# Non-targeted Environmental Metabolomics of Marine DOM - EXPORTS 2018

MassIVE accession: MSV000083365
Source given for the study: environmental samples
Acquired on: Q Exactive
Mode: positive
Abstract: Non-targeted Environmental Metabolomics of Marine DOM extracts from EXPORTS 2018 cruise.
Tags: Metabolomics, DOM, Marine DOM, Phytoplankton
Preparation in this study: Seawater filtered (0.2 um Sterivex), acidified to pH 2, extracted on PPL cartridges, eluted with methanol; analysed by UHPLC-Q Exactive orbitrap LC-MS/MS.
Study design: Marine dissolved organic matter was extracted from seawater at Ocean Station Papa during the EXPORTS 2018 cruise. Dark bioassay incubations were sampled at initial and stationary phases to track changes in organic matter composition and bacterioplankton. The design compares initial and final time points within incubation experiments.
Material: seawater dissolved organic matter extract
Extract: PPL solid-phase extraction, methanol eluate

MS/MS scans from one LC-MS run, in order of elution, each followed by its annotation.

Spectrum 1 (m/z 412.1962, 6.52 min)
top (>60%) | 377.1591 [C20H25O7+ (loss of H2O + NH3)]; 395.1691 [C20H27O8+ (loss of NH3)]
high (25-60%) | 285.1487 [C18H21O3+]; 299.1276 [C18H19O4+]; 317.1383 [C18H21O5+ (loss of C2H9NO3)]; 331.1538 [C19H23O5+ (loss of CH7NO3)]; 349.1649 [C19H25O6+ (loss of CH5NO2)]; 359.1483 [C20H23O6+ (loss of 2 H2O + NH3)]; 359.1863; 363.1430 [C19H23O7+ (loss of CH7NO)]
Which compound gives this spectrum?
Ion C20H30NO8+, likely [M+NH4]+ of C20H26O8; structure open. Estimated probability 0.96.

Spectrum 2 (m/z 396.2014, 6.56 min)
top (>60%) | 361.1648 [C20H25O6+ (loss of H2O + NH3)]
high (25-60%) | 315.1593 [C19H23O4+ (loss of CH7NO3)]; 333.1701 [C19H25O5+ (loss of CH5NO2)]; 343.1541 [C20H23O5+ (loss of 2 H2O + NH3)]; 379.1756 [C20H27O7+ (loss of NH3)]
mid (5-25%) | 283.1330 [C18H19O3+]; 297.1486 [C19H21O3+ (loss of CH9NO4)]; 301.1434 [C18H21O4+ (loss of C2H9NO3)]; 333.1327 [C18H21O6+ (loss of C2H9NO)]; 379.1372
What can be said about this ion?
Ion C20H30NO7+, likely [M+NH4]+ of C20H26O7; structure open. Estimated probability 0.98.

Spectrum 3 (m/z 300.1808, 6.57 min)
top (>60%) | 283.1541 [C15H23O5+ (loss of NH3)]
high (25-60%) | 155.1067 [C9H15O2+]; 223.1330 [C13H19O3+ (loss of C2H7NO2)]; 225.1123 [C12H17O4+ (loss of C3H9NO)]; 265.1436 [C15H21O4+ (loss of H2O + NH3)]
mid (5-25%) | 113.0597 [C6H9O2+]; 113.0961 [C7H13O+]; 181.0860 [C10H13O3+]; 181.1220 [C11H17O2+]; 207.1016 [C12H15O3+ (loss of C3H11NO2)]
What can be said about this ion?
Ion C15H26NO5+, likely [M+NH4]+ of C15H22O5; structure open. Estimated probability 0.99.

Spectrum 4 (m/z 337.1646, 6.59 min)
top (>60%) | 337.1638 [precursor]
high (25-60%) | 159.1170 [C12H15+]; 231.1381 [C15H19O2+]; 245.1538 [C16H21O2+ (loss of C2H4O4)]; 259.1331 [C16H19O3+ (loss of C2H6O3)]; 273.1484 [C17H21O3+ (loss of CH2O2 + H2O)]; 291.1591 [C17H23O4+ (loss of CH2O2)]; 301.1433 [C18H21O4+ (loss of 2 H2O)]; 319.1540 [C18H23O5+ (loss of H2O)]
mid (5-25%) | 171.1168 [C13H15+]
What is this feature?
Ion C18H25O6+, likely [M+H]+ of C18H24O6; structure open. Estimated probability 0.94.

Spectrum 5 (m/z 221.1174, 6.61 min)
top (>60%) | 161.0962 [C11H13O+ (loss of C2H4O2)]
high (25-60%) | 85.0286 [C4H5O2+]; 165.0547 [C9H9O3+ (loss of C4H8)]; 180.0963; 203.1066 [C13H15O2+ (loss of H2O)]; 221.1171 [precursor]
mid (5-25%) | 83.0493 [C5H7O+]; 137.0961 [C9H13O+ (loss of C4H4O2)]; 163.0754 [C10H11O2+ (loss of C3H6O)]; 189.0546
Annotation?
The ion is C13H17O3+. Estimated probability 1.00.

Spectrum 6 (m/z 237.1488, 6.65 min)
top (>60%) | 237.1486 [precursor]
mid (5-25%) | 131.0855 [C10H11+]; 135.0804 [C9H11O+]; 137.0598 [C8H9O2+]; 159.1170 [C12H15+ (loss of C2H6O3)]; 163.0754 [C10H11O2+ (loss of C4H10O)]; 177.0911 [C11H13O2+ (loss of C3H8O)]; 177.1274 [C12H17O+ (loss of C2H4O2)]; 181.0860 [C10H13O3+ (loss of C4H8)]; 219.1380 [C14H19O2+ (loss of H2O)]
Which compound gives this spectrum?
Ion C14H21O3+, likely [M+H]+ of C14H20O3; structure open. Estimated probability 0.90.

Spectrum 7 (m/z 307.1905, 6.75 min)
top (>60%) | 109.0648 [C7H9O+]; 155.1067 [C9H15O2+]
high (25-60%) | 113.0961 [C7H13O+]; 137.0598 [C8H9O2+]; 137.0961 [C9H13O+]; 151.0755 [C9H11O2+]; 289.1797 [C18H25O3+ (loss of H2O)]; 307.1904 [precursor]
mid (5-25%) | 97.0648 [C6H9O+]; 187.1117 [C13H15O+]
Identity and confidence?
The ion is C18H27O4+. Estimated probability 1.00.

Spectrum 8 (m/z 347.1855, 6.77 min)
top (>60%) | 347.1846 [precursor]
high (25-60%) | 173.1324 [C13H17+]; 201.1273 [C14H17O+]; 229.1221 [C15H17O2+]; 241.1589 [C17H21O+]; 269.1535 [C18H21O2+ (loss of C2H6O3)]; 283.1690 [C19H23O2+ (loss of CH2O2 + H2O)]; 287.1643 [C18H23O3+ (loss of C2H4O2)]; 311.1643 [C20H23O3+ (loss of 2 H2O)]; 329.1751 [C20H25O4+ (loss of H2O)]
Annotation?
The ion is C20H27O5+. Estimated probability 1.00.

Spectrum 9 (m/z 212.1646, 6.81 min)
top (>60%) | 81.0701 [C6H9+]; 93.0700 [C7H9+]; 149.1326 [C11H17+ (loss of CH5NO2)]
high (25-60%) | 95.0856 [C7H11+]; 107.0856 [C8H11+]; 121.1012 [C9H13+ (loss of C3H9NO2)]; 135.1169 [C10H15+ (loss of C2H7NO2)]; 159.1169 [C12H15+ (loss of 2 H2O + NH3)]; 177.1275 [C12H17O+ (loss of H2O + NH3)]; 195.1380 [C12H19O2+ (loss of NH3)]
Best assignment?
The ion is C12H22NO2+. Estimated probability 1.00.

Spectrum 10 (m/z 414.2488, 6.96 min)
top (>60%) | 183.1016 [C10H15O3+]
high (25-60%) | 83.0493 [C5H7O+]; 95.0492 [C6H7O+]; 109.0649 [C7H9O+]; 125.0597 [C7H9O2+]; 143.0703 [C7H11O3+]; 165.0911 [C10H13O2+]; 201.1120 [C10H17O4+]; 214.1438 [C11H20NO3+]
mid (5-25%) | 95.0855 [C7H11+]
Which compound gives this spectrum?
The ion is C21H36NO7+. Estimated probability 1.00.

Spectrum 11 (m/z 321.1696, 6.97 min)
top (>60%) | 321.1687 [precursor]
high (25-60%) | 257.1536 [C17H21O2+ (loss of CH2O2 + H2O)]; 275.1640 [C17H23O3+ (loss of CH2O2)]; 285.1486 [C18H21O3+ (loss of 2 H2O)]; 303.1591 [C18H23O4+ (loss of H2O)]
mid (5-25%) | 159.1170 [C12H15+]; 173.0964 [C12H13O+]; 201.1273 [C14H17O+]; 229.1227 [C15H17O2+ (loss of C3H8O3)]; 243.1381 [C16H19O2+ (loss of C2H6O3)]
Identity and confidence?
The ion is C18H25O5+. Estimated probability 1.00.

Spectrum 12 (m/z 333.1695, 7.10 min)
top (>60%) | 333.1682 [precursor]
high (25-60%) | 287.1639 [C18H23O3+ (loss of CH2O2)]; 315.1591 [C19H23O4+ (loss of H2O)]
mid (5-25%) | 157.1010 [C12H13+]; 171.1165 [C13H15+]; 227.1432 [C16H19O+]; 255.1381 [C17H19O2+ (loss of C2H6O3)]; 269.1534 [C18H21O2+ (loss of CH2O2 + H2O)]; 273.1486 [C17H21O3+ (loss of C2H4O2)]; 315.1223
What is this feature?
The ion is C19H25O5+. Estimated probability 1.00.

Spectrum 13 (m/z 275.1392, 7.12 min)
top (>60%) | 136.0757 [C8H10NO+]; 275.1394 [precursor]
high (25-60%) | 108.0808 [C7H10N+]; 152.0706 [C8H10NO2+]
mid (5-25%) | 93.0699 [C7H9+]; 247.1445 [C14H19N2O2+ (loss of CO)]; 257.1274; 258.1127 [C15H16NO3+ (loss of NH3)]
low (<5%) | 91.0542 [C7H7+]; 140.0706 [C7H10NO2+]
Identity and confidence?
Ion C15H19N2O3+, likely [M+H]+ of C15H18N2O3; structure open. Estimated probability 0.98.

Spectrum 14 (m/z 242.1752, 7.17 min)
top (>60%) | 210.1490 [C12H20NO2+ (loss of CH4O)]
high (25-60%) | 182.1540 [C11H20NO+ (loss of C2H4O2)]
mid (5-25%) | 100.1121 [C6H14N+]; 119.0857 [C9H11+]; 147.0805 [C10H11O+ (loss of C3H13NO2)]; 179.1066 [C11H15O2+ (loss of C2H9NO)]; 207.1382 [C13H19O2+ (loss of H2O + NH3)]; 225.1485 [C13H21O3+ (loss of NH3)]; 242.1730 [precursor]
low (<5%) | 165.0911 [C10H13O2+ (loss of C3H11NO)]
What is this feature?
The ion is C13H24NO3+. Estimated probability 1.00.

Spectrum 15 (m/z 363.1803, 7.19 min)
top (>60%) | 363.1790 [precursor]
high (25-60%) | 299.1644 [C19H23O3+ (loss of CH2O2 + H2O)]; 327.1587 [C20H23O4+ (loss of 2 H2O)]; 345.1698 [C20H25O5+ (loss of H2O)]
mid (5-25%) | 171.1167 [C13H15+]; 257.1537 [C17H21O2+]; 271.1688 [C18H23O2+ (loss of C2H4O4)]; 285.1485 [C18H21O3+ (loss of C2H6O3)]; 303.1595 [C18H23O4+ (loss of C2H4O2)]; 317.1748 [C19H25O4+ (loss of CH2O2)]
Annotation?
Ion C20H27O6+, likely [M+H]+ of C20H26O6; structure open. Estimated probability 0.89.

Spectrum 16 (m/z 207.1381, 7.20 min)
top (>60%) | 109.1012 [C8H13+ (loss of C5H6O2)]; 151.0755 [C9H11O2+ (loss of C4H8)]; 165.1275 [C11H17O+ (loss of C2H2O)]; 207.1379 [precursor]
high (25-60%) | 107.0856 [C8H11+]; 119.0856 [C9H11+ (loss of C4H8O2)]; 123.0804; 147.1168 [C11H15+ (loss of C2H4O2)]; 179.1430 [C12H19O+ (loss of CO)]; 189.1273 [C13H17O+ (loss of H2O)]
What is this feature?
The ion is C13H19O2+. Estimated probability 1.00.

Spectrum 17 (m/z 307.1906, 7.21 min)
top (>60%) | 307.1905 [precursor]
high (25-60%) | 231.1381 [C15H19O2+ (loss of C3H8O2)]; 249.1486 [C15H21O3+ (loss of C3H6O)]; 275.1399; 289.1433; 289.1797 [C18H25O3+ (loss of H2O)]
mid (5-25%) | 136.0758; 141.0547 [C7H9O3+]; 187.1118 [C13H15O+]; 261.1488 [C16H21O3+ (loss of C2H6O)]
Annotation?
The ion is C18H27O4+. Estimated probability 1.00.

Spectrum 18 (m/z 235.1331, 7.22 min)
top (>60%) | 235.1329 [precursor]
high (25-60%) | 151.0754 [C9H11O2+ (loss of C5H8O)]; 176.0469; 177.0910 [C11H13O2+ (loss of C3H6O)]; 179.0703 [C10H11O3+ (loss of C4H8)]
mid (5-25%) | 131.0492 [C9H7O+]; 145.0284; 175.0753 [C11H11O2+ (loss of C3H8O)]; 175.1117 [C12H15O+ (loss of C2H4O2)]; 191.0702 [C11H11O3+ (loss of C3H8)]
Best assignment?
The ion is C14H19O3+. Estimated probability 1.00.

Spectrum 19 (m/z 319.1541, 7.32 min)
top (>60%) | 319.1526 [precursor]
high (25-60%) | 301.1433 [C18H21O4+ (loss of H2O)]
mid (5-25%) | 108.0808; 199.1120 [C14H15O+]; 213.1272 [C15H17O+]; 227.1430 [C16H19O+ (loss of C2H4O4)]; 255.1385 [C17H19O2+ (loss of CH2O2 + H2O)]; 259.1323 [C16H19O3+ (loss of C2H4O2)]; 273.1485 [C17H21O3+ (loss of CH2O2)]; 301.1797
Identity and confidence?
The ion is C18H23O5+. Estimated probability 0.99.
Structure candidates for C18H22O5 [M+H]+, most likely first: Laurycolactone A, CC1=CC(=O)C2(C)C1CC(=O)C1(C)C3C(=O)OC(C3C)C(O)C21: 0.25 | CC12CCC3C(CCC45OC4C(=O)C4OC4C35O)C1CCC2=O: 0.04 | none of these: 0.71

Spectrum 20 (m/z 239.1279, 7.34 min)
top (>60%) | 105.0336 [C7H5O+]; 163.0754 [C10H11O2+ (loss of C3H8O2)]
mid (5-25%) | 179.1067 [C11H15O2+ (loss of C2H4O2)]; 239.1274 [precursor]
low (<5%) | 95.0491; 123.0441; 123.0804; 133.1012; 161.0961 [C11H13O+ (loss of C2H6O3)]; 207.1016
Best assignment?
Ion C13H19O4+, likely [M+H]+ of C13H18O4; structure open. Class: Benzene and substituted derivatives. Estimated probability 0.95.

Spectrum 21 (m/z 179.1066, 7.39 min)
top (>60%) | 179.1066 [precursor]
high (25-60%) | 133.1011 [C10H13+ (loss of CH2O2)]
mid (5-25%) | 105.0699 [C8H9+ (loss of C3H6O2)]; 107.0855 [C8H11+ (loss of C3H4O2)]; 161.0961 [C11H13O+ (loss of H2O)]
low (<5%) | 91.0542 [C7H7+ (loss of C4H8O2)]; 93.0699 [C7H9+ (loss of C4H6O2)]; 119.0855 [C9H11+ (loss of C2H4O2)]; 143.0855 [C11H11+ (loss of 2 H2O)]; 151.0754 [C9H11O2+ (loss of C2H4)]
What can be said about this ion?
The ion is C11H15O2+. Estimated probability 1.00.

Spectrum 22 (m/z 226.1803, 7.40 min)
top (>60%) | 180.1748 [C12H22N+ (loss of CH2O2)]; 226.1804 [precursor]
high (25-60%) | 163.1482 [C12H19+ (loss of CH5NO2)]
mid (5-25%) | 81.0701 [C6H9+]; 83.0857 [C6H11+]; 95.0856 [C7H11+]; 97.1013 [C7H13+]; 107.0856 [C8H11+]; 121.1012 [C9H13+]; 181.1589 [C12H21O+ (loss of CH3NO)]
Identity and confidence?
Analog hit: Brassylic acid | O=C(O)CCCCCCCCCCCC(=O)O | [M+H-H2O]+ | delta -0.9840 | +HN -O. Ion formula C13H24NO2+. Probably O replaced by NH (such as acid to amide); the site is not known. The scaffold is a hypothesis.

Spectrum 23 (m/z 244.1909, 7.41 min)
top (>60%) | 226.1804 [C13H24NO2+ (loss of H2O)]
high (25-60%) | 180.1748 [C12H22N+ (loss of CH2O2 + H2O)]
mid (5-25%) | 81.0701 [C6H9+]; 83.0857 [C6H11+]; 95.0856 [C7H11+]; 107.0856 [C8H11+]; 121.1012 [C9H13+]; 163.1482 [C12H19+ (loss of CH7NO3)]; 181.1587 [C12H21O+ (loss of CH5NO2)]; 208.1697 [C13H22NO+ (loss of 2 H2O)]
Best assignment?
Ion C13H26NO3+, likely [M+H]+ of C13H25NO3; structure open. Class: Fatty Acyls. Estimated probability 0.99.
Structure candidates for C13H25NO3 [M+H]+, most likely first: 13-amino-13-oxotridecanoic acid, NC(=O)CCCCCCCCCCCC(=O)O (in silico): 0.21 | none of these: 0.79

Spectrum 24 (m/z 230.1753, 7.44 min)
top (>60%) | 198.1488 [C11H20NO2+ (loss of CH4O)]
high (25-60%) | 135.1168 [C10H15+ (loss of C2H9NO3)]
mid (5-25%) | 93.0699 [C7H9+]; 97.0648 [C6H9O+]; 107.0855 [C8H11+]; 152.1434 [C10H18N+ (loss of C2H6O3)]; 153.1274 [C10H17O+ (loss of C2H7NO2)]; 163.1118 [C11H15O+ (loss of CH9NO2)]; 170.1540 [C10H20NO+ (loss of C2H4O2)]; 180.1383 [C11H18NO+ (loss of CH6O2)]
Which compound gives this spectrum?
Ion C12H24NO3+, likely [M+H]+ of C12H23NO3; structure open. Class: Fatty Acyls. Estimated probability 1.00.

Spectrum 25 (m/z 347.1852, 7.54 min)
top (>60%) | 347.1841 [precursor]
high (25-60%) | 329.1746 [C20H25O4+ (loss of H2O)]
mid (5-25%) | 171.1172 [C13H15+]; 255.1378 [C17H19O2+ (loss of C3H8O3)]; 269.1541 [C18H21O2+ (loss of C2H6O3)]; 283.1693 [C19H23O2+ (loss of CH2O2 + H2O)]; 287.1642 [C18H23O3+ (loss of C2H4O2)]; 301.1798 [C19H25O3+ (loss of CH2O2)]; 311.1644 [C20H23O3+ (loss of 2 H2O)]; 329.1375
Best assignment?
The ion is C20H27O5+. Estimated probability 1.00.

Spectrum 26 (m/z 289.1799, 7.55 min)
top (>60%) | 271.1693 [C18H23O2+ (loss of H2O)]; 289.1797 [precursor]
high (25-60%) | 119.0856 [C9H11+]; 173.0960 [C12H13O+]; 187.1119 [C13H15O+]; 213.1274 [C15H17O+ (loss of C3H8O2)]; 231.1380 [C15H19O2+ (loss of C3H6O)]; 243.1382 [C16H19O2+ (loss of C2H6O)]; 243.1740 [C17H23O+ (loss of CH2O2)]; 271.1332
Best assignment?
The ion is C18H25O3+. Estimated probability 1.00.

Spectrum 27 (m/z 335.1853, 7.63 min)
top (>60%) | 335.1848 [precursor]
high (25-60%) | 143.1182; 271.1694 [C18H23O2+ (loss of CH2O2 + H2O)]; 289.1799 [C18H25O3+ (loss of CH2O2)]; 317.1747 [C19H25O4+ (loss of H2O)]
mid (5-25%) | 215.1070 [C14H15O2+]; 229.1229 [C15H17O2+]; 243.1387 [C16H19O2+ (loss of C3H8O3)]; 299.1642 [C19H23O3+ (loss of 2 H2O)]; 317.1380
Which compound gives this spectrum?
The ion is C19H27O5+. Estimated probability 0.99.

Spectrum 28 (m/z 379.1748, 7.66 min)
top (>60%) | 379.1736 [precursor]
high (25-60%) | 229.1428 [C12H21O4+]
mid (5-25%) | 159.0808 [C11H11O+]; 174.1041 [C12H14O+•]; 273.1486 [C17H21O3+]; 301.1437 [C18H21O4+ (loss of C2H6O3)]; 315.1962; 333.1694 [C19H25O5+ (loss of CH2O2)]; 361.1636 [C20H25O6+ (loss of H2O)]; 361.2032
What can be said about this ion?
The ion is C20H27O7+. Estimated probability 1.00.

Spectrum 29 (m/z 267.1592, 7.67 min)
top (>60%) | 207.1381 [C13H19O2+ (loss of C2H4O2)]; 235.1330 [C14H19O3+ (loss of CH4O)]; 267.1590 [precursor]
high (25-60%) | 97.0649 [C6H9O+]; 193.1224 [C12H17O2+ (loss of C3H6O2)]; 217.1226 [C14H17O2+ (loss of CH6O2)]
mid (5-25%) | 123.0805; 151.1118 [C10H15O+]; 189.1276 [C13H17O+ (loss of C2H6O3)]; 249.1482 [C15H21O3+ (loss of H2O)]
Identity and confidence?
The ion is C15H23O4+. Estimated probability 1.00.

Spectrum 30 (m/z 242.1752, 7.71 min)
top (>60%) | 147.1169 [C11H15+ (loss of C2H9NO3)]
high (25-60%) | 81.0701 [C6H9+]; 165.1275 [C11H17O+ (loss of C2H7NO2)]; 182.1540 [C11H20NO+ (loss of C2H4O2)]; 193.1224 [C12H17O2+ (loss of CH7NO)]; 210.1490 [C12H20NO2+ (loss of CH4O)]
mid (5-25%) | 105.0699 [C8H9+]; 119.0856 [C9H11+]; 123.1168 [C9H15+]; 175.1118 [C12H15O+ (loss of CH9NO2)]
Annotation?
The ion is C13H24NO3+. Class: Fatty Acyls. Estimated probability 1.00.

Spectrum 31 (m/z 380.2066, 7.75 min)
top (>60%) | 345.1697 [C20H25O5+ (loss of H2O + NH3)]; 363.1804 [C20H27O6+ (loss of NH3)]
high (25-60%) | 299.1641 [C19H23O3+ (loss of CH7NO3)]; 317.1749 [C19H25O4+ (loss of CH5NO2)]
mid (5-25%) | 83.0492 [C5H7O+]; 97.0648 [C6H9O+]; 271.1694 [C18H23O2+]; 285.1486 [C18H21O3+ (loss of C2H9NO3)]; 327.1591 [C20H23O4+ (loss of 2 H2O + NH3)]; 339.1572
Identity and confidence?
Ion C20H30NO6+, likely [M+NH4]+ of C20H26O6; structure open. Estimated probability 0.97.

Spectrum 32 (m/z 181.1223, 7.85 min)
top (>60%) | 181.1223 [precursor]
mid (5-25%) | 95.0855 [C7H11+ (loss of C4H6O2)]; 107.0855 [C8H11+ (loss of C3H6O2)]; 121.1012 [C9H13+ (loss of C2H4O2)]; 135.1168 [C10H15+ (loss of CH2O2)]; 163.1118 [C11H15O+ (loss of H2O)]
low (<5%) | 93.0699 [C7H9+ (loss of C4H8O2)]; 123.0804; 139.0753 [C8H11O2+ (loss of C3H6)]; 145.1012 [C11H13+ (loss of 2 H2O)]
Which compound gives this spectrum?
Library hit: Dihydroactinidiolide; C11H16O2; [M+H]+; C1(C)(C)CCCC2(C)OC(=O)C=C12. Isomers are not excluded.

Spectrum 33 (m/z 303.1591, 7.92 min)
top (>60%) | 303.1589 [precursor]
high (25-60%) | 285.1486 [C18H21O3+ (loss of H2O)]
mid (5-25%) | 119.0856 [C9H11+]; 171.1172 [C13H15+]; 173.0961 [C12H13O+]; 191.0104; 197.1320 [C15H17+]; 243.1364; 257.1535 [C17H21O2+ (loss of CH2O2)]; 285.1847
Identity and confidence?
The ion is C18H23O4+. Estimated probability 1.00.

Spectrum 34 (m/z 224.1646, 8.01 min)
top (>60%) | 206.1539 [C13H20NO+ (loss of H2O)]; 224.1645 [precursor]
mid (5-25%) | 164.1069 [C10H14NO+ (loss of C3H8O)]
low (<5%) | 136.0756; 148.0755; 150.0912 [C9H12NO+ (loss of C4H10O)]; 152.1070 [C9H14NO+ (loss of C4H8O)]; 163.0992; 178.1225 [C11H16NO+ (loss of C2H6O)]; 180.1383
Which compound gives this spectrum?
Ion C13H22NO2+, likely [M+H]+ of C13H21NO2; structure open. Estimated probability 0.86.

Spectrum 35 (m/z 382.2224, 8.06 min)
top (>60%) | 347.1855 [C20H27O5+ (loss of H2O + NH3)]
high (25-60%) | 301.1795 [C19H25O3+ (loss of CH7NO3)]; 365.1964 [C20H29O6+ (loss of NH3)]
mid (5-25%) | 139.0754 [C8H11O2+]; 147.1169 [C11H15+]; 195.1380 [C12H19O2+]; 273.1848 [C18H25O2+]; 283.1695 [C19H23O2+ (loss of CH9NO4)]; 291.1951 [C18H27O3+ (loss of C2H5NO3)]; 319.1899 [C19H27O4+ (loss of CH5NO2)]
Annotation?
Ion C20H32NO6+, likely [M+NH4]+ of C20H28O6; structure open. Estimated probability 1.00.

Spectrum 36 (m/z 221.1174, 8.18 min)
top (>60%) | 85.0285 [C4H5O2+]
high (25-60%) | 161.0962 [C11H13O+ (loss of C2H4O2)]
mid (5-25%) | 95.0855 [C7H11+]; 121.0648 [C8H9O+]; 135.0804 [C9H11O+ (loss of C4H6O2)]; 137.0961 [C9H13O+ (loss of C4H4O2)]; 163.0754 [C10H11O2+ (loss of C3H6O)]; 179.1068 [C11H15O2+ (loss of C2H2O)]; 203.1065 [C13H15O2+ (loss of H2O)]; 221.1170 [precursor]
Best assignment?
The ion is C13H17O3+. Estimated probability 1.00.

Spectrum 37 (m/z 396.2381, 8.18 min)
top (>60%) | 83.0493 [C5H7O+]
high (25-60%) | 95.0855 [C7H11+]; 123.0804; 165.0911 [C10H13O2+]; 179.1432 [C12H19O+]; 361.2015 [C21H29O5+ (loss of H2O + NH3)]; 396.2358 [precursor]
mid (5-25%) | 95.0492 [C6H7O+]; 121.1013 [C9H13+]; 379.1716
What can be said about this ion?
The ion is C21H34NO6+. Estimated probability 1.00.

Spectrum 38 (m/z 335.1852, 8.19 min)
top (>60%) | 335.1845 [precursor]
high (25-60%) | 303.1591 [C18H23O4+ (loss of CH4O)]; 317.1745 [C19H25O4+ (loss of H2O)]
mid (5-25%) | 119.0856 [C9H11+]; 171.1167 [C13H15+]; 215.1430 [C15H19O+]; 257.1536 [C17H21O2+ (loss of C2H6O3)]; 271.1693 [C18H23O2+ (loss of CH2O2 + H2O)]; 289.1794 [C18H25O3+ (loss of CH2O2)]; 299.1644 [C19H23O3+ (loss of 2 H2O)]
Best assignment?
The ion is C19H27O5+. Estimated probability 1.00.
